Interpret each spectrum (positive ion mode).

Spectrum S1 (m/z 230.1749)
93.070	4	C7H9+ (loss of C5H15NO3)
107.086	11	C8H11+ (loss of C4H13NO3)
109.102	10	C8H13+ (loss of C4H11NO3)
111.081	8	C7H11O+ (loss of C5H13NO2)
119.086	10
121.101	31
123.081	4
135.117	8	C10H15+ (loss of C2H9NO3)
137.096	38
149.133	25
151.112	5	C10H15O+ (loss of C2H9NO2)
159.117	6
167.107	4	C10H15O2+ (loss of C2H9NO)
177.127	39	C12H17O+ (loss of 2 H2O + NH3)
195.102	5
195.138	100	C12H19O2+ (loss of H2O + NH3)
213.112	10
213.148	12	C12H21O3+ (loss of NH3)
ID: Level 3: related to the [M+NH4]+ ion of gamma-Decalactone, CCCCCCC1CCC(=O)O1, with +C2H2O (+42.0106 Da). That gives C12H20O3 ([M+NH4]+). Treat the relationship as a lead only. Retention time: 6.4 min.

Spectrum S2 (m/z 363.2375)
81.070	15	C6H9+
97.065	12	C6H9O+
99.081	15	C6H11O+
115.076	100	C6H11O2+
117.091	14	C6H13O2+
135.102	33	C6H15O3+
231.159	17	C12H23O4+ (loss of C6H12O3)
345.227	40	C18H33O6+ (loss of H2O)
ID: Ion C18H35O7+, likely [M+H]+ of C18H34O7; structure open. Retention time: 6.5 min.
Chance of each structure for C18H34O7 [M+H]+: CCC(CO)(COC(=O)CCCCCO)COC(=O)CCCCCO, p=24% | none of these, p=76%

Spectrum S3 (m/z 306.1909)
79.055	6	C6H7+
81.071	4	C6H9+
95.050	5	C6H7O+
97.065	25	C6H9O+
98.037	4
99.044	5	C5H7O2+
101.060	13	C5H9O2+
111.081	14	C7H11O+ (loss of C7H17NO5)
113.060	100	C6H9O2+ (loss of C8H19NO4)
123.081	8
271.153	5
ID: Ion C14H28NO6+, likely [M+NH4]+ of C14H24O6; structure open. Retention time: 6.5 min.

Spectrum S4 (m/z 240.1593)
111.044	4	C6H7O2+ (loss of C7H15NO)
123.081	11
124.076	22	C7H10NO+ (loss of C6H12O2)
124.084	10
162.099	6
164.079	5
166.086	52	C9H12NO2+ (loss of C4H10O)
180.110	18
184.097	100	C9H14NO3+ (loss of C4H8)
194.154	4	C12H20NO+ (loss of CH2O2)
222.150	6	C13H20NO2+ (loss of H2O)
240.159	26	precursor
ID: Ion C13H22NO3+, likely [M+H]+ of C13H21NO3; structure open. Retention time: 6.5 min.

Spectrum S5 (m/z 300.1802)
97.065	45	C6H9O+
109.065	55	C7H9O+ (loss of C8H17NO4)
111.045	30	C6H7O2+ (loss of C9H19NO3)
111.081	32	C7H11O+ (loss of C8H15NO4)
113.060	73	C6H9O2+ (loss of C9H17NO3)
121.101	40
123.081	100
139.075	69	C8H11O2+ (loss of C7H15NO3)
155.070	53	C8H11O3+ (loss of C7H15NO2)
159.117	32	C12H15+ (loss of C3H11NO5)
165.091	36	C10H13O2+ (loss of C5H13NO3)
169.086	34	C9H13O3+ (loss of C6H13NO2)
177.127	65	C12H17O+ (loss of C3H9NO4)
185.081	53	C9H13O4+ (loss of C6H13NO)
205.121	40
219.138	52	C14H19O2+ (loss of CH7NO3)
223.133	56
225.112	58
237.148	47
247.132	46
265.143	91	C15H21O4+ (loss of H2O + NH3)
283.154	79	C15H23O5+ (loss of NH3)
ID: Ion C15H26NO5+, likely [M+NH4]+ of C15H22O5; structure open. Retention time: 6.4 min.

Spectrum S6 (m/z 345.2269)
79.055	10	C6H7+
81.070	16	C6H9+
93.070	4	C7H9+
95.086	6	C7H11+
97.065	34	C6H9O+
99.081	31	C6H11O+
107.086	5	C8H11+
109.065	6	C7H9O+
109.102	4	C8H13+
111.081	7	C7H11O+
113.060	6	C6H9O2+
115.076	100	C6H11O2+
121.102	4
123.081	13
139.075	4	C8H11O2+
153.091	4	C9H13O2+ (loss of C9H20O4)
213.149	4	C12H21O3+ (loss of C6H12O3)
231.158	8
345.227	72	precursor
ID: Composition C18H33O6+; not identified further. Another ion of the same compound would help confirm this. Retention time: 6.5 min.

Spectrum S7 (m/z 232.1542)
95.086	19	C7H11+ (loss of C4H11NO4)
99.045	6	C5H7O2+ (loss of C6H15NO2)
99.081	5	C6H11O+ (loss of C5H11NO3)
106.087	4
109.102	51	C8H13+ (loss of C3H9NO4)
113.060	14	C6H9O2+ (loss of C5H13NO2)
119.086	6	C9H11+ (loss of C2H11NO4)
137.096	41
155.107	100	C9H15O2+ (loss of C2H7NO2)
161.132	7
179.143	9
197.154	5
215.128	7	C11H19O4+ (loss of NH3)
ID: Composition C11H22NO4+; not identified further. Retention time: 6.3 min.

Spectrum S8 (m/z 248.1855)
79.055	7	C6H7+ (loss of C6H19NO4)
81.070	34	C6H9+ (loss of C6H17NO4)
83.050	10	C5H7O+ (loss of C7H19NO3)
83.086	11	C6H11+ (loss of C6H15NO4)
85.065	21	C5H9O+ (loss of C7H17NO3)
93.070	10	C7H9+ (loss of C5H17NO4)
95.086	37	C7H11+ (loss of C5H15NO4)
97.065	9	C6H9O+ (loss of C6H17NO3)
99.081	7	C6H11O+ (loss of C6H15NO3)
105.070	8	C8H9+ (loss of C4H17NO4)
107.086	48	C8H11+ (loss of C4H15NO4)
111.081	8	C7H11O+ (loss of C5H15NO3)
113.096	7	C7H13O+ (loss of C5H13NO3)
121.101	25
123.081	40
123.117	100	C9H15+ (loss of C3H11NO4)
125.096	27	C8H13O+ (loss of C4H13NO3)
137.096	9
143.107	6	C8H15O2+ (loss of C4H11NO2)
145.101	8	C11H13+ (loss of CH13NO4)
165.127	10	C11H17O+ (loss of CH9NO3)
175.001	16
ID: Ion C12H26NO4+, likely [M+NH4]+ of C12H22O4; structure open. Retention time: 6.5 min.

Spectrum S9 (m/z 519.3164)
79.055	9	C6H7+
81.070	20	C6H9+
91.055	6	C7H7+
93.070	54	C7H9+
95.086	15	C7H11+
97.065	16	C6H9O+
99.081	22	C6H11O+
111.081	100	C7H11O+
115.076	73	C6H11O2+
117.091	10	C6H13O2+
125.060	31	C7H9O2+
127.076	6	C7H11O2+
135.101	10	C6H15O3+
143.070	28	C7H11O3+
239.128	6	C13H19O4+
241.143	8	C13H21O4+
243.160	4	C13H23O4+
245.175	6	C13H25O4+
257.139	7	C13H21O5+
355.212	4	C19H31O6+ (loss of C7H16O4)
367.212	9
483.293	9
ID: Ion formula probably C26H47O10+. Retention time: 6.4 min.

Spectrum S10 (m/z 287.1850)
83.050	15	C5H7O+
97.065	26	C6H9O+ (loss of C9H18O4)
99.081	25	C6H11O+ (loss of C9H16O4)
107.086	16	C8H11+ (loss of C7H16O5)
109.101	21	C8H13+ (loss of C7H14O5)
111.081	72	C7H11O+ (loss of C8H16O4)
113.060	33	C6H9O2+ (loss of C9H18O3)
121.101	15
123.081	96
124.084	66
125.060	63	C7H9O2+ (loss of C8H18O3)
125.096	23	C8H13O+ (loss of C7H14O4)
127.112	21	C8H15O+ (loss of C7H12O4)
151.112	17	C10H15O+ (loss of C5H12O4)
153.091	65	C9H13O2+ (loss of C6H14O3)
155.070	41	C8H11O3+ (loss of C7H16O2)
195.102	25
211.133	36	C12H19O3+ (loss of C3H8O2)
213.112	21	C11H17O4+ (loss of C4H10O)
229.143	100	C12H21O4+ (loss of C3H6O)
242.147	59
251.164	22	C15H23O3+ (loss of 2 H2O)
ID: Ion C15H27O5+, likely [M+H]+ of C15H26O5; structure open. Retention time: 6.6 min.

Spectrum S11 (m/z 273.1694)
81.071	8	C6H9+ (loss of C8H16O5)
93.070	9	C7H9+ (loss of C7H16O5)
95.086	17	C7H11+ (loss of C7H14O5)
97.065	23	C6H9O+ (loss of C8H16O4)
99.045	13	C5H7O2+ (loss of C9H18O3)
101.060	6	C5H9O2+ (loss of C9H16O3)
107.086	13	C8H11+ (loss of C6H14O5)
109.101	17	C8H13+ (loss of C6H12O5)
111.081	6	C7H11O+ (loss of C7H14O4)
117.055	5	C5H9O3+ (loss of C9H16O2)
121.101	13
123.081	100
135.117	34	C10H15+ (loss of C4H10O5)
137.096	19
139.075	8	C8H11O2+ (loss of C6H14O3)
153.127	20	C10H17O+ (loss of C4H8O4)
155.107	7	C9H15O2+ (loss of C5H10O3)
197.117	20	C11H17O3+ (loss of C3H8O2)
199.132	7
209.154	6	C13H21O2+ (loss of CH2O2 + H2O)
217.143	25	C11H21O4+ (loss of C3H4O)
273.170	25	precursor
ID: Composition C14H25O5+; not identified further. Retention time: 6.4 min.

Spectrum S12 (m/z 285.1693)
81.071	38	C6H9+
95.086	44	C7H11+ (loss of C8H14O5)
97.065	70	C6H9O+ (loss of C9H16O4)
101.060	25	C5H9O2+ (loss of C10H16O3)
107.086	37	C8H11+ (loss of C7H14O5)
109.065	64	C7H9O+ (loss of C8H16O4)
109.102	37	C8H13+ (loss of C7H12O5)
111.044	29	C6H7O2+ (loss of C9H18O3)
111.081	43	C7H11O+ (loss of C8H14O4)
113.060	61	C6H9O2+ (loss of C9H16O3)
121.101	33
123.081	100
125.096	27	C8H13O+ (loss of C7H12O4)
127.075	32	C7H11O2+ (loss of C8H14O3)
137.096	36
153.091	23	C9H13O2+ (loss of C6H12O3)
169.086	38	C9H13O3+ (loss of C6H12O2)
209.117	43	C12H17O3+ (loss of C3H8O2)
221.154	23	C14H21O2+ (loss of CH2O2 + H2O)
249.148	40	C15H21O3+ (loss of 2 H2O)
250.116	27
267.159	32	C15H23O4+ (loss of H2O)
ID: Composition C15H25O5+; not identified further. Retention time: 6.4 min.

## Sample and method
Instrument: Q Exactive
This injection: run type: blank; method: IODA acquisition, positive mode
Dataset: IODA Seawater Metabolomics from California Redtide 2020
